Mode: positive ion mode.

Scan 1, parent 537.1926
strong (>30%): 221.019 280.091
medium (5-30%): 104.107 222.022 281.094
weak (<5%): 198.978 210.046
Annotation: Composition C16H40N2NaO12P2+; not identified further. It comes off at 0.5 min.
Peak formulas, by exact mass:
  280.091 C8H20NNaO6P+
  104.107 C5H14NO+

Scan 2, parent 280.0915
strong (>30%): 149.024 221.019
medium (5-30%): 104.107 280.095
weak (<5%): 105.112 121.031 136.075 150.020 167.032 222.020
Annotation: Glycero-3-phosphocholine, C[N+](C)(C)CCOP(=O)([O-])OCC(O)CO or a close isomer (C8H20NO6P, [M+Na]+). It comes off at 0.8 min.
Peak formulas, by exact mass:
  280.095 C8H20NNaO6P+ (precursor)
  221.019 C5H11NaO6P+
  104.107 C5H14NO+
Chance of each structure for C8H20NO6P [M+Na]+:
  Glycero-3-phosphocholine, C[N+](C)(C)CCOP(=O)([O-])OCC(O)CO 45%
  none of these 55%

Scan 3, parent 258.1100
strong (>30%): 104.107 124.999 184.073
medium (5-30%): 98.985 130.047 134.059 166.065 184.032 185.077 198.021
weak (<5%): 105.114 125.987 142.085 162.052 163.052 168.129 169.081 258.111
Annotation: Composition C8H21NO6P+; not identified further. Class: Glycerophospholipids. It comes off at 1.0 min.
Peak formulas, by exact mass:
  258.111 C8H21NO6P+ (precursor)
  184.073 C5H15NO4P+
  142.085 C7H12NO2+
  134.059 C8H8NO+
  124.999 C2H6O4P+
  104.107 C5H14NO+
  98.985 H4O4P+

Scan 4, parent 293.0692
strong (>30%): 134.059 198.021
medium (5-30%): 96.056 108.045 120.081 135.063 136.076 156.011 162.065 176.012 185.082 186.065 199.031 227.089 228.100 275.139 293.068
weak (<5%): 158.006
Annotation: Level 3: C12H12N4O3S | [M+H]+ | N4-Acetylsulfadiazine or isomer | CC(=O)Nc1ccc(S(=O)(=O)Nc2ncccn2)cc1. It comes off at 1.9 min.
Peak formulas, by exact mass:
  293.068 C12H13N4O3S+ (precursor)
  198.021 C8H8NO3S+
  185.082 C10H9N4+
  156.011 C6H6NO2S+
  136.076 C8H10NO+
  134.059 C8H8NO+
  108.045 C6H6NO+
  96.056 C4H6N3+

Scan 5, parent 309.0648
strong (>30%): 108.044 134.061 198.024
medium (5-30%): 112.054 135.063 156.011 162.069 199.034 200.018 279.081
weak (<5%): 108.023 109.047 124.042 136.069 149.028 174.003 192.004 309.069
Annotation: Likely formula C12H12N4O4S ([M+H]+, ion C12H13N4O4S+). It comes off at 2.0 min.
Peak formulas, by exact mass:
  309.069 C12H13N4O4S+ (precursor)
  199.034 C11H7N2S+
  156.011 C6H6NO2S+
  134.061 C8H8NO+
  108.044 C6H6NO+
Chance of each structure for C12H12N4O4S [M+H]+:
  N-[4-[(6-oxo-1H-pyrimidin-4-yl)sulfamoyl]phenyl]acetamide, CC(=O)Nc1ccc(S(=O)(=O)Nc2cc(=O)[nH]cn2)cc1 23%
  N-[4-[(5-hydroxypyrimidin-2-yl)sulfamoyl]phenyl]acetamide, CC(=O)Nc1ccc(S(=O)(=O)Nc2ncc(O)cn2)cc1 19%
  N-[4-[(2-oxo-1H-pyrimidin-6-yl)sulfamoyl]phenyl]acetamide, CC(=O)Nc1ccc(S(=O)(=O)Nc2ccnc(=O)[nH]2)cc1 18%
  none of these 40%

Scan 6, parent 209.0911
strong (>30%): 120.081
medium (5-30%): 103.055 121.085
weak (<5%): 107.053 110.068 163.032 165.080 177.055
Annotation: Likely formula C10H12N2O3 ([M+H]+, ion C10H13N2O3+). It comes off at 2.3 min.
Peak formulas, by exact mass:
  120.081 C8H10N+
  103.055 C8H7+
Chance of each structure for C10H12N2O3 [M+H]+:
  N-carbamoylphenylalanine, NC(=O)NC(Cc1ccccc1)C(=O)O 46%
  none of these 54%

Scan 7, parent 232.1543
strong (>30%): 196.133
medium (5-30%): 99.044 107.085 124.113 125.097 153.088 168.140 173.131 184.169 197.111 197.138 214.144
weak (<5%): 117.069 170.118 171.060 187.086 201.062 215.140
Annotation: Composition C11H22NO4+; not identified further. It comes off at 2.9 min.
Peak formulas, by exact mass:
  214.144 C11H20NO3+
  196.133 C11H18NO2+
  170.118 C9H16NO2+
  168.140 C10H18NO+
  125.097 C8H13O+
  124.113 C8H14N+
  117.069 C9H9+
  107.085 C8H11+
  99.044 C5H7O2+

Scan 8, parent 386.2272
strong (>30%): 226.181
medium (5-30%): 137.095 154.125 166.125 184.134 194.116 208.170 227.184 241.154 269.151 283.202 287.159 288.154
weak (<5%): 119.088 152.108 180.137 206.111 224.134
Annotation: Unknown. It comes off at 3.0 min.

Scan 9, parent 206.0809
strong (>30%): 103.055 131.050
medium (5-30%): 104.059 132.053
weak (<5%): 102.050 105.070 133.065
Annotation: Composition C11H12NO3+; not identified further. It comes off at 3.2 min.
Peak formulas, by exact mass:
  131.050 C9H7O+
  103.055 C8H7+

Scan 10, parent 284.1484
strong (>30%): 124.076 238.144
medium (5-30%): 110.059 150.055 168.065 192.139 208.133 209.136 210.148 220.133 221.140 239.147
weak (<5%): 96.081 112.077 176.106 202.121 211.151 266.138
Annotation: Composition C14H22NO5+; not identified further. It comes off at 3.3 min.
Peak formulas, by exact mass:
  266.138 C14H20NO4+
  238.144 C13H20NO3+
  220.133 C13H18NO2+
  210.148 C12H20NO2+
  208.133 C12H18NO2+
  202.121 C13H16NO+
  192.139 C12H18NO+
  176.106 C11H14NO+
  168.065 C8H10NO3+
  150.055 C8H8NO2+
  124.076 C7H10NO+
  112.077 C6H10NO+
  110.059 C6H8NO+
  96.081 C6H10N+

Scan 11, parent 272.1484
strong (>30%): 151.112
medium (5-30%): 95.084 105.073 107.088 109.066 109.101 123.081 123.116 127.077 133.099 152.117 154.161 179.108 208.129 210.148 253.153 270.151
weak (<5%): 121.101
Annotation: Composition C13H22NO5+; not identified further. It comes off at 3.5 min.
Peak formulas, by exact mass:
  210.148 C12H20NO2+
  151.112 C10H15O+
  123.116 C9H15+
  123.081 C8H11O+
  121.101 C9H13+
  109.101 C8H13+
  109.066 C7H9O+

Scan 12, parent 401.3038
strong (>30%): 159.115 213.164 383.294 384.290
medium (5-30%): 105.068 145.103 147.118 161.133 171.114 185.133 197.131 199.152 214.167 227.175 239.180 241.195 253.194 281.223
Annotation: Composition C26H41O3+; not identified further. It comes off at 4.1 min.
Peak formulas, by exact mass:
  383.294 C26H39O2+
  253.194 C19H25+
  241.195 C18H25+
  239.180 C18H23+
  213.164 C16H21+
  197.131 C15H17+
  185.133 C14H17+
  161.133 C12H17+
  159.115 C12H15+
  147.118 C11H15+
Chance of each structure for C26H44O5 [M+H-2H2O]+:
  CCC(CC(C)C1CCC2C3C(O)CC4CC(O)CCC4(C)C3CC(O)C12C)C(=O)O 21%
  none of these 79%

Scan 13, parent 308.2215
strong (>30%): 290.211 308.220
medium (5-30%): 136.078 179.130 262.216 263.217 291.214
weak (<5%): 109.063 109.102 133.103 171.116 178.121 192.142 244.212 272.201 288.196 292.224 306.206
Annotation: Likely formula C18H29NO3 ([M+H]+, ion C18H30NO3+). It comes off at 4.4 min.
Peak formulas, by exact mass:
  308.220 C18H30NO3+ (precursor)
  290.211 C18H28NO2+
  262.216 C17H28NO+

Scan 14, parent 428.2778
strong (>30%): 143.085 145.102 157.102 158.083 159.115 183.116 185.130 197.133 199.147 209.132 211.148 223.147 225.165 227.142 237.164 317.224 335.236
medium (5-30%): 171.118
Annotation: Level 3: related to the [M+H-2H2O]+ ion of glycocholic acid, CC(CCC(=O)NCC(=O)O)C1CCC2C3C(O)CC4CC(O)CCC4(C)C3CC(O)C12C, with -H2 (-2.0157 Da). Ion formula C26H38NO4+. Treat the relationship as a lead only. It comes off at 4.5 min.
Peak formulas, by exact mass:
  335.236 C24H31O+
  317.224 C24H29+
  237.164 C18H21+
  227.142 C16H19O+
  225.165 C17H21+
  223.147 C17H19+
  211.148 C16H19+
  209.132 C16H17+
  199.147 C15H19+
  197.133 C15H17+
  183.116 C14H15+
  171.118 C13H15+
  157.102 C12H13+
  145.102 C11H13+
  143.085 C11H11+

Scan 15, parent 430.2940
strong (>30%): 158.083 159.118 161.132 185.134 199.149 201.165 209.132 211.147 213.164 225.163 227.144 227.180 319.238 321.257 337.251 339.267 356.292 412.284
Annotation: Composition C26H40NO4+; not identified further. Class: Steroids and steroid derivatives. It comes off at 4.6 min.
Peak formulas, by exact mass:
  412.284 C26H38NO3+
  339.267 C24H35O+
  337.251 C24H33O+
  321.257 C24H33+
  227.180 C17H23+
  227.144 C16H19O+
  225.163 C17H21+
  213.164 C16H21+
  211.147 C16H19+
  209.132 C16H17+
  201.165 C15H21+
  199.149 C15H19+
  185.134 C14H17+
  161.132 C12H17+
  159.118 C12H15+

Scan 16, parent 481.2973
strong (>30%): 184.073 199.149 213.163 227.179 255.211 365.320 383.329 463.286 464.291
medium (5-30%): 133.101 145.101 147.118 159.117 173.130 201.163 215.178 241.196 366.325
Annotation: The ion is best explained as C27H45O5S+. It comes off at 5.3 min.
Peak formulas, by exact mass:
  463.286 C27H43O4S+
  383.329 C27H43O+
  255.211 C19H27+
  241.196 C18H25+
  227.179 C17H23+
  215.178 C16H23+
  213.163 C16H21+
  201.163 C15H21+
  199.149 C15H19+
  159.117 C12H15+
  147.118 C11H15+
  145.101 C11H13+
  133.101 C10H13+

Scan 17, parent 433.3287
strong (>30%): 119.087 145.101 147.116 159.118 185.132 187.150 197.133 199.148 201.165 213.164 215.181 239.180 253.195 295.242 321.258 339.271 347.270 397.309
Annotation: Composition C27H45O4+; not identified further. It comes off at 5.6 min.
Peak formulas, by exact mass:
  397.309 C27H41O2+
  339.271 C24H35O+
  321.258 C24H33+
  215.181 C16H23+
  213.164 C16H21+
  201.165 C15H21+
  199.148 C15H19+
  197.133 C15H17+
  185.132 C14H17+
  159.118 C12H15+
  147.116 C11H15+
  145.101 C11H13+
  119.087 C9H11+

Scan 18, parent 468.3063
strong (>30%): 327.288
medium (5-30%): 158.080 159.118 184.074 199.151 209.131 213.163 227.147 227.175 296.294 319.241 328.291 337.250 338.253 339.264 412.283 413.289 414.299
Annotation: Composition C22H47NO7P+; not identified further. It comes off at 6.1 min.
Peak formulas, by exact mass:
  414.299 C19H45NO6P+
  412.283 C19H43NO6P+
  339.264 C17H40O4P+
  337.250 C17H38O4P+
  327.288 C20H39O3+
  319.241 C17H36O3P+
  296.294 C19H38NO+
  213.163 C16H21+
  184.074 C5H15NO4P+
  158.080 C7H12NO3+

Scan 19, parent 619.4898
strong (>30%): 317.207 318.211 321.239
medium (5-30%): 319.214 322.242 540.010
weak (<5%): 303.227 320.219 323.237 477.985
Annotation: Composition C36H68NaO6+; not identified further. It comes off at 6.3 min.
Peak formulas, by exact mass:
  321.239 C18H34NaO3+
  317.207 C18H30NaO3+
  303.227 C18H32NaO2+

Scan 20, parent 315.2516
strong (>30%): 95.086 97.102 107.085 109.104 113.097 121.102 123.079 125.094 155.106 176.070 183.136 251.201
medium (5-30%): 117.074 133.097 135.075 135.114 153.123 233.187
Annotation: Composition C18H35O4+; not identified further. It comes off at 6.6 min.
Peak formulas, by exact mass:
  251.201 C16H27O2+
  155.106 C9H15O2+
  123.079 C8H11O+
  121.102 C9H13+
  113.097 C7H13O+
  107.085 C8H11+
  97.102 C7H13+
  95.086 C7H11+

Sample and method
Source given for the study: animalia
MS platform: maXis
Preparation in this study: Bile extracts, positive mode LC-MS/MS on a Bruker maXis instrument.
Method: positive mode LC-MS/MS, maXis
Material: bile
Study: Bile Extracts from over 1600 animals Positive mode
